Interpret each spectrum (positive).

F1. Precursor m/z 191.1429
95.086 8 C7H11+
97.065 22 C6H9O+
105.070 1 C8H9+
105.963 1
107.086 3 C8H11+
119.085 1 C9H11+
121.065 2 C8H9O+
121.101 4 C9H13+
131.086 5 C10H11+
133.101 12 C10H13+
135.080 7 C9H11O+
147.117 1 C11H15+
173.133 5 C13H17+
191.143 100 C13H19O+ precursor
Result: Ion C13H19O+, likely [M+H]+ of C13H18O; structure open. Retention time: 560 s.
Ranked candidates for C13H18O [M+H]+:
4a,5,6-trimethyl-3,4,5,6-tetrahydronaphthalen-2-one, CC1C=CC2=CC(=O)CCC2(C)C1C (11%)
4a,6,6-trimethyl-4,5-dihydro-3H-naphthalen-2-one, CC1(C)C=CC2=CC(=O)CCC2(C)C1 (11%)
none of these (78%)

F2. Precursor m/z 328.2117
107.086 8 C8H11+
149.096 33 C10H13O+
191.107 14
201.164 21 C15H21+
215.143 10 C15H19O+
219.102 12
229.159 58 C16H21O+
233.118 8 C14H17O3+
247.169 35 C16H23O2+
257.154 25 C17H21O2+
265.180 9 C16H25O3+
275.164 100 C17H23O3+
293.175 71 C17H25O4+
311.185 43 C17H27O5+
Result: Ion C17H30NO5+, likely [M+NH4]+ of C17H26O5; structure open. Retention time: 537 s.

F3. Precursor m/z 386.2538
81.070 45 C6H9+
93.070 46 C7H9+
95.085 67 C7H11+
109.101 55 C8H13+
116.070 44
135.117 38 C10H15+
207.102 100 C12H15O3+
209.154 48 C13H21O2+
214.180 66 C12H24NO2+
215.184 38
235.097 38
239.129 48 C13H19O4+
325.275 35
333.279 55
Result: Composition C20H36NO6+; not identified further. Retention time: 574 s.

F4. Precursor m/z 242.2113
81.070 14 C6H9+
83.086 9 C6H11+
93.070 8 C7H9+
95.086 22 C7H11+
107.086 5 C8H11+
109.101 15 C8H13+
119.086 6 C9H11+
133.101 8 C10H13+
147.117 5 C11H15+
175.148 13 C13H19+
193.159 4 C13H21O+
210.185 28 C13H24NO+
225.185 10 C14H25O2+
242.212 100 C14H28NO2+ precursor
Result: Composition C14H28NO2+; not identified further. Retention time: 551 s.

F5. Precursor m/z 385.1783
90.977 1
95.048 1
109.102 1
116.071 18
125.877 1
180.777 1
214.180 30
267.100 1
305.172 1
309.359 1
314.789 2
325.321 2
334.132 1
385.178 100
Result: Unassigned. Retention time: 559 s.

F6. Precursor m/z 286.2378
81.070 16 C6H9+
83.086 13 C6H11+
95.086 30 C7H11+
97.101 15 C7H13+
109.101 16 C8H13+
121.101 14 C9H13+
175.148 10 C13H19+
177.164 47 C13H21+
195.174 40 C13H23O+
210.185 17 C13H24NO+
212.201 35 C13H26NO+
213.185 13 C13H25O2+
230.212 100 C13H28NO2+
269.211 65 C16H29O3+
Result: Composition C16H32NO3+; not identified further. Retention time: 545 s.

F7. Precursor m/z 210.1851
81.070 11 C6H9+
83.086 5 C6H11+
84.081 2 C5H10N+
93.070 4 C7H9+
95.086 13 C7H11+
107.085 3 C8H11+
109.101 6 C8H13+
119.086 3
121.101 4 C9H13+
133.101 2 C10H13+
163.148 4 C12H19+
175.148 2 C13H19+
192.176 3 C13H22N+
210.185 100 C13H24NO+ precursor
Result: Composition C13H24NO+; not identified further. Retention time: 539 s.

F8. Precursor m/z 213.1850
81.070 42 C6H9+
83.086 12 C6H11+
88.076 17
93.070 14 C7H9+
95.086 70 C7H11+
97.101 7 C7H13+
107.086 16 C8H11+
109.101 16 C8H13+
121.101 25
135.117 23 C10H15+
137.132 7 C10H17+
163.115 7
177.164 19 C13H21+
213.185 100 C13H25O2+ precursor
Result: Composition C13H25O2+; not identified further. Retention time: 567 s.

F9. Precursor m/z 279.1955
80.948 7
149.023 12
149.060 18 C9H9O2+
167.070 21 C9H11O3+
219.058 2
223.133 100 C13H19O3+
279.194 8 C17H27O3+ precursor
Result: Composition C17H27O3+; not identified further. Retention time: 528 s.

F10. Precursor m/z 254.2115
81.070 54 C6H9+
83.086 11 C6H11+
93.070 13 C7H9+
95.086 100 C7H11+
107.085 15 C8H11+
109.101 66 C8H13+
119.086 10 C9H11+
121.101 33 C9H13+
123.117 12 C9H15+
135.117 29 C10H15+
145.101 10
201.163 20 C15H21+
237.185 35 C15H25O2+
254.212 39 C15H28NO2+ precursor
Result: Composition C15H28NO2+; not identified further. Retention time: 548 s.

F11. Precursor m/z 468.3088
81.070 2
86.096 17 C5H12N+
104.107 97 C5H14NO+
125.000 6 C2H6O4P+
181.086 4
184.073 100 C5H15NO4P+
210.186 4
258.109 3
285.242 3
450.296 12
468.310 29 C22H47NO7P+ precursor
Result: Fragments are those of a lysophosphatidylcholine. Mass fits LPC 14:0, C22H46NO7P, as [M+H]+. Retention time: 572 s.

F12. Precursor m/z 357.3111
90.977 12
140.143 9 C9H18N+
158.154 19 C9H20NO+
170.154 100 C10H20NO+
171.138 7 C10H19O2+
210.149 12
212.165 11 C12H22NO2+
220.934 8
228.159 16 C12H22NO3+
288.922 7
311.306 9 C19H39N2O+
329.316 46 C19H41N2O2+
339.300 11
357.311 24 C20H41N2O3+ precursor
Result: Ion C20H41N2O3+, likely [M+H]+ of C20H40N2O3; structure open. Retention time: 542 s.

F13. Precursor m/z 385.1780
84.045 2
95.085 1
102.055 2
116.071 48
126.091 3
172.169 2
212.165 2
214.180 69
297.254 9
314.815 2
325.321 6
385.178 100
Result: Unassigned. Retention time: 552 s.

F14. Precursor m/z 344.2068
99.044 32 C5H7O2+
127.075 3
155.107 4 C9H15O2+
183.102 23 C10H15O3+
201.112 100 C10H17O4+
Result: Composition C17H30NO6+; not identified further. Retention time: 560 s.

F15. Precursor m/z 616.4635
99.080 4 C6H11O+
115.075 10 C6H11O2+
117.091 100 C6H13O2+
175.133 43 C9H19O3+
233.175 13 C12H25O4+
280.935 2
291.217 3
314.775 4
314.811 6
Result: PPG (10), CC(O)COC(C)COC(C)COC(C)COC(C)COC(C)COC(C)COC(C)COC(C)COC(C)CO or a close isomer (C30H62O11, [M+NH4]+). Retention time: 535 s.
Ranked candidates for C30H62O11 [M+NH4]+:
PPG (10), CC(O)COC(C)COC(C)COC(C)COC(C)COC(C)COC(C)COC(C)COC(C)COC(C)CO (47%)
CC(O)COC(C)COC(C)COC(C)COC(C)COCC(C)OCC(C)OCC(C)OCC(C)OCC(C)O (10%)
none of these (43%)

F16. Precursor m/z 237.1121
95.086 20 C7H11+
107.086 25 C8H11+
109.101 22 C8H13+
121.101 21 C9H13+
137.096 21 C9H13O+
151.112 20 C10H15O+
159.117 24 C12H15+
161.132 30
177.164 22
179.143 26
201.163 30
209.117 100 C12H17O3+
219.175 40
237.112 22 C13H17O4+ precursor
Result: Composition C13H17O4+; not identified further. Retention time: 552 s.

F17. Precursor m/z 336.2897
81.070 2 C6H9+
98.097 50 C6H12N+
116.107 57 C6H14NO+
169.159 1
261.221 2
318.280 5 C21H36NO+
336.290 100 C21H38NO2+ precursor
Result: Ion C21H38NO2+, likely [M+H]+ of C21H37NO2; structure open. Retention time: 548 s.

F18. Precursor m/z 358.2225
165.091 56 C10H13O2+
179.106 30 C11H15O2+
183.065 13 C9H11O4+
207.102 74
221.117 9
225.112 100 C12H17O4+
239.128 16 C13H19O4+
291.159 17 C17H23O4+
295.190 7 C17H27O4+
309.170 60 C17H25O5+
312.310 6
323.186 23 C18H27O5+
330.320 10
341.196 13 C18H29O6+
Result: Ion C18H32NO6+, likely [M+NH4]+ of C18H28O6; structure open. Retention time: 557 s.

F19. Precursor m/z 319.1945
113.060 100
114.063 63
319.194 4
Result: Unknown. Retention time: 561 s.

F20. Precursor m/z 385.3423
84.044 3
102.055 4 C4H8NO2+
116.071 83 C5H10NO2+
214.180 100 C12H24NO2+
227.212 2
325.321 6 C20H41N2O+
385.342 36 C22H45N2O3+ precursor
Result: Ion C22H45N2O3+, likely [M+H]+ of C22H44N2O3; structure open. Retention time: 537 s.

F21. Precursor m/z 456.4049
81.070 8 C6H9+
91.054 2
93.070 5 C7H9+
95.086 2
105.070 2
107.086 55 C8H11+
109.101 5 C8H13+
123.117 100 C9H15+
133.101 5 C10H13+
151.076 3
151.112 15 C10H15O+
169.122 9 C10H17O2+
288.290 13 C17H38NO2+
456.411 9
Result: Best ion formula, uncertain: C27H54NO4+. Retention time: 571 s.

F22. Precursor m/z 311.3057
111.117 3
130.159 6 C8H20N+
140.143 85 C9H18N+
149.096 6 C10H13O+
172.170 37 C10H22NO+
184.170 7 C11H22NO+
201.164 3
201.196 21 C11H25N2O+
213.196 7 C12H25N2O+
229.159 8
247.168 5
257.154 3
275.164 9
311.306 100 C19H39N2O+ precursor
Result: Ion C19H39N2O+, likely [M+H]+ of C19H38N2O; structure open. Retention time: 536 s.

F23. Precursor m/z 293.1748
111.044 7 C6H7O2+
149.023 7 C8H5O3+
149.096 5 C10H13O+
153.054 12 C8H9O3+
163.112 7 C11H15O+
181.050 23 C9H9O4+
191.107 22 C12H15O2+
209.117 66 C12H17O3+
219.102 11 C13H15O3+
237.112 100 C13H17O4+
265.180 8 C16H25O3+
275.166 6
275.201 19
293.174 24 C17H25O4+ precursor
Result: Ion C17H25O4+, likely [M+H]+ of C17H24O4; structure open. Retention time: 573 s.

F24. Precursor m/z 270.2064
98.060 6 C5H8NO+
101.060 3 C5H9O2+
103.039 1
126.055 4 C6H8NO2+
129.055 11 C6H9O3+
142.159 8 C9H20N+
144.066 2
158.081 41 C7H12NO3+
238.181 2
252.204 1
270.206 100 C15H28NO3+ precursor
Result: Composition C15H28NO3+; not identified further. Retention time: 565 s.

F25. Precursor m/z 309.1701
90.977 3
161.096 3 C11H13O+
189.091 3 C12H13O2+
191.107 3
207.101 6 C12H15O3+
217.159 4 C15H21O+
231.138 4 C15H19O2+
235.096 4 C13H15O4+
245.152 7
249.113 8 C14H17O4+
273.185 3
291.159 72 C17H23O4+
291.192 4
309.169 100 C17H25O5+ precursor
Result: Ion C17H25O5+, likely [M+H]+ of C17H24O5; structure open. Retention time: 545 s.

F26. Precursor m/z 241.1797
81.070 31 C6H9+
83.086 17 C6H11+
93.070 21 C7H9+
95.086 40 C7H11+
97.065 22 C6H9O+
107.086 29 C8H11+
121.101 40 C9H13+
131.086 31 C10H11+
145.101 21 C11H13+
147.117 56 C11H15+
163.148 27 C12H19+
187.148 60 C14H19+
205.159 23 C14H21O+
223.169 100 C14H23O2+
Result: Composition C14H25O3+; not identified further. Retention time: 538 s.

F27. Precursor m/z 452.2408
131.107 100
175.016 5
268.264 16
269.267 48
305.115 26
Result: Unassigned. Retention time: 563 s.

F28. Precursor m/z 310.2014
149.023 22 C8H5O3+
149.096 65 C10H13O+
159.081 19 C11H11O+
163.112 19 C11H15O+
177.091 100 C11H13O2+
191.107 75 C12H15O2+
195.102 11 C11H15O3+
201.091 12
209.117 26 C12H17O3+
219.102 43
237.112 77 C13H17O4+
265.180 32 C16H25O3+
293.175 6 C17H25O4+
310.201 6 C17H28NO4+ precursor
Result: Composition C17H28NO4+; not identified further. Retention time: 569 s.

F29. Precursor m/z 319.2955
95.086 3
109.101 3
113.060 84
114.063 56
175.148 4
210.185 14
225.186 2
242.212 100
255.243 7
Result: Unknown. Retention time: 553 s.

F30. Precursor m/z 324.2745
97.101 5 C7H13+
101.096 6 C6H13O+
115.112 51 C7H15O+
117.091 35 C6H13O2+
173.154 100 C10H21O2+
175.133 4
193.143 3
231.197 3
307.248 53 C16H35O5+
Result: Ion C16H38NO5+, likely [M+NH4]+ of C16H34O5; structure open. Retention time: 541 s.
Ranked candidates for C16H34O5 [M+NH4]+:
CCCCOCC(C)OCC(C)OCC(C)OCC(C)O (45%)
3-[3-[3-(3-butoxypropoxy)propoxy]propoxy]propan-1-ol, CCCCOCCCOCCCOCCCOCCCO (16%)
2-[2-[2-(2-butoxypropoxy)propoxy]propoxy]propan-1-ol, CCCCOC(C)COC(C)COC(C)COC(C)CO (4%)
none of these (35%)

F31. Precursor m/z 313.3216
83.086 2
95.086 2
113.000 2
142.159 27 C9H20N+
172.170 35 C10H22NO+
213.088 3
268.264 67 C17H34NO+
313.321 100 C19H41N2O+ precursor
Result: Ion C19H41N2O+, likely [M+H]+ of C19H40N2O; structure open. Retention time: 558 s.
Ranked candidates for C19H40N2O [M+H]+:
N-[3-(dimethylamino)propyl]tetradecanamide, CCCCCCCCCCCCCC(=O)NCCCN(C)C (30%)
CCCCCCCCNCCC(=O)NCCCCCCCC (in silico) (3%)
none of these (67%)

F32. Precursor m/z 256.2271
81.070 63 C6H9+
83.086 44 C6H11+
95.086 100 C7H11+
97.101 65 C7H13+
109.101 56 C8H13+
111.117 28 C8H15+
121.101 42 C9H13+
123.117 28 C9H15+
133.101 25 C10H13+
139.112 20 C9H15O+
147.117 28
203.180 64 C15H23+
221.190 40 C15H25O+
256.227 31 C15H30NO2+ precursor
Result: Composition C15H30NO2+; not identified further. Retention time: 570 s.

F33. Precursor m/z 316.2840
85.101 7 C6H13+
88.076 8 C4H10NO+
98.096 4 C6H12N+
106.086 8 C4H12NO2+
116.071 5 C5H10NO2+
116.107 5 C6H14NO+
134.081 45 C5H12NO3+
142.159 2 C9H20N+
143.163 3
144.166 2
173.173 3
174.176 4
256.264 4 C16H34NO+
316.285 100 C18H38NO3+ precursor
Result: Composition C18H38NO3+; not identified further. Retention time: 546 s.

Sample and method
Source given for the study: Ocean Environmental Samples
Acquired on: Q Exactive
This injection: method: Q Exactive LC-MS
Title: 220420 PlumesBlooms EnvMetabOrbi
MassIVE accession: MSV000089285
